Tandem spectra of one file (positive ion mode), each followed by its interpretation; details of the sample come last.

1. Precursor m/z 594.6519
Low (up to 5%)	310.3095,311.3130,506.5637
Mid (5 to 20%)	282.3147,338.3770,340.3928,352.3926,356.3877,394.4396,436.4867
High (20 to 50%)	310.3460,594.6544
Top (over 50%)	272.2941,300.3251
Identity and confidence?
Ion formula C40H84NO+; adduct and structure open. Likely class: Organonitrogen compounds. RT = 72.9 min

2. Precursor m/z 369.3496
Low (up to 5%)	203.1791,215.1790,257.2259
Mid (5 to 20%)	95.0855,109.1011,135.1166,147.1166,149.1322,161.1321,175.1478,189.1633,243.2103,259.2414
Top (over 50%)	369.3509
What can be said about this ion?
Ion formula C27H45+; adduct and structure open. Likely class: Steroids and steroid derivatives. RT = 70.7 min

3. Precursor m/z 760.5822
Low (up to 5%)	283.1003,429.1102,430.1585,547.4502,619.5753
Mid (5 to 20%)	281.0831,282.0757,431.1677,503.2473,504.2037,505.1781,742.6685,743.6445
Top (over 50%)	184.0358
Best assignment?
Ion formula C42H83NO8P+; adduct and structure open. Likely class: Glycerophospholipids. RT = 78.0 min

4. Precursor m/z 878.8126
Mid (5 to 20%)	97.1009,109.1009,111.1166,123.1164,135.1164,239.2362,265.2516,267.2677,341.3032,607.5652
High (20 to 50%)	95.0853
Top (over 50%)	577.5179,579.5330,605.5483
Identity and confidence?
Lipid: TG 52:1 (C55H104O6, [M+NH4]+). RT = 71.8 min

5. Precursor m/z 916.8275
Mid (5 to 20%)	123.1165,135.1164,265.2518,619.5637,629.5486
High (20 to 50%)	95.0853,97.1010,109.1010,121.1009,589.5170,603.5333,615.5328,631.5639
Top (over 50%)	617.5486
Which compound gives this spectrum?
[M+NH4]+ of TG 55:3, C58H106O6 (rule-based lipid annotation). RT = 71.3 min

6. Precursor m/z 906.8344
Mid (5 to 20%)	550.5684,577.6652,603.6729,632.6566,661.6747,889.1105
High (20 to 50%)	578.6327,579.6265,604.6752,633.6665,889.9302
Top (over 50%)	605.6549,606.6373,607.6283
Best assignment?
Unknown. RT = 71.5 min

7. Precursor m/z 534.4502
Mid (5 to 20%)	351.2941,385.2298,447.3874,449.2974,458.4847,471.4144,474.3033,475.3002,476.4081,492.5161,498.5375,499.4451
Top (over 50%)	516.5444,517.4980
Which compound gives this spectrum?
No annotation. RT = 78.6 min

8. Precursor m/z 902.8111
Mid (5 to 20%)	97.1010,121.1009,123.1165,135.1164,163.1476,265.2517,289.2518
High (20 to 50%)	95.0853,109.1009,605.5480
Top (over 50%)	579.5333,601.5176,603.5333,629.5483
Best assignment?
triacylglycerol; TG 54:3; C57H104O6; [M+NH4]+. RT = 71.2 min

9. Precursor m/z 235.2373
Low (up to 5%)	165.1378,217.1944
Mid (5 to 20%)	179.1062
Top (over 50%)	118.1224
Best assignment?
Ion formula C12H31N2O2+; adduct and structure open. RT = 79.0 min

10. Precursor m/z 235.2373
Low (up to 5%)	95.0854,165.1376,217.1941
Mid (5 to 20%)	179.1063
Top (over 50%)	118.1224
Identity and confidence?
Ion formula C12H31N2O2+; adduct and structure open. RT = 80.6 min

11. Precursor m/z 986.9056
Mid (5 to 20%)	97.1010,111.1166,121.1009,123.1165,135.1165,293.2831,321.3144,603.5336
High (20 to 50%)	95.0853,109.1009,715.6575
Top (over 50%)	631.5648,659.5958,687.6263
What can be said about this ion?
Lipid: TG 60:3 (C63H116O6, [M+NH4]+). RT = 72.7 min

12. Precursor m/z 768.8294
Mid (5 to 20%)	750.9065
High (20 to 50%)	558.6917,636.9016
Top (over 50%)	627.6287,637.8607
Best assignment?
Unassigned. RT = 75.1 min

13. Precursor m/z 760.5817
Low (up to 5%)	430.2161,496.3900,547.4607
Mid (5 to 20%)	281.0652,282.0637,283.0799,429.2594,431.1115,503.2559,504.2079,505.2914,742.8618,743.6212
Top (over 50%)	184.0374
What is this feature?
Ion formula C42H83NO8P+; adduct and structure open. Likely class: Glycerophospholipids. RT = 81.1 min

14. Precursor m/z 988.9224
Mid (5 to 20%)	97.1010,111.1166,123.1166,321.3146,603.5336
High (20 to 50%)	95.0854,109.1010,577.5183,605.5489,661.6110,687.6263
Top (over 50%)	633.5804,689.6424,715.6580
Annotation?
Level 3: TG 60:2 | C63H118O6 | [M+NH4]+. RT = 73.2 min

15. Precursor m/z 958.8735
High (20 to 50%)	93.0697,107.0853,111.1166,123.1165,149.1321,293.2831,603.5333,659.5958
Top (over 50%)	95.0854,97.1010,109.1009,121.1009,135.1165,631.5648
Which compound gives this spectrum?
triacylglycerol; TG 58:3; C61H112O6; [M+NH4]+. RT = 72.1 min

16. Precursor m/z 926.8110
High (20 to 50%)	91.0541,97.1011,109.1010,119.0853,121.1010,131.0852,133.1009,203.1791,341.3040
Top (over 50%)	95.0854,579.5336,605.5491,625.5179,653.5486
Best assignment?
[M+NH4]+ of TG 56:5, C59H104O6 (rule-based lipid annotation). RT = 71.0 min

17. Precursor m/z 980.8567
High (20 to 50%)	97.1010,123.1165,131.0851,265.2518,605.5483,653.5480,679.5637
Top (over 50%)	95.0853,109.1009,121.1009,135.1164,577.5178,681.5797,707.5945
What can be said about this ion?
Level 3: TG 60:6 | C63H110O6 | [M+NH4]+. RT = 71.4 min

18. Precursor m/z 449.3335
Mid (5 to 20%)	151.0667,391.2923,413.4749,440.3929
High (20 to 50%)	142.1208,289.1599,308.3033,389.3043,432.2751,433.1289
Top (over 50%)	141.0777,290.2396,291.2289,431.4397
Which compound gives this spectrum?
No confident match or formula. RT = 79.7 min

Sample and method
Organism or sample type: Homo sapiens
MS platform: LTQ Orbitrap Velos
Study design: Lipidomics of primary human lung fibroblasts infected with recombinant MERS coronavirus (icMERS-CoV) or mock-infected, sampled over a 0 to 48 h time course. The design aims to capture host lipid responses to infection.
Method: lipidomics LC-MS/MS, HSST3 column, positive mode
Time: 24 h
Material: primary lung fibroblasts
Treatment: mock infection (control)
Study: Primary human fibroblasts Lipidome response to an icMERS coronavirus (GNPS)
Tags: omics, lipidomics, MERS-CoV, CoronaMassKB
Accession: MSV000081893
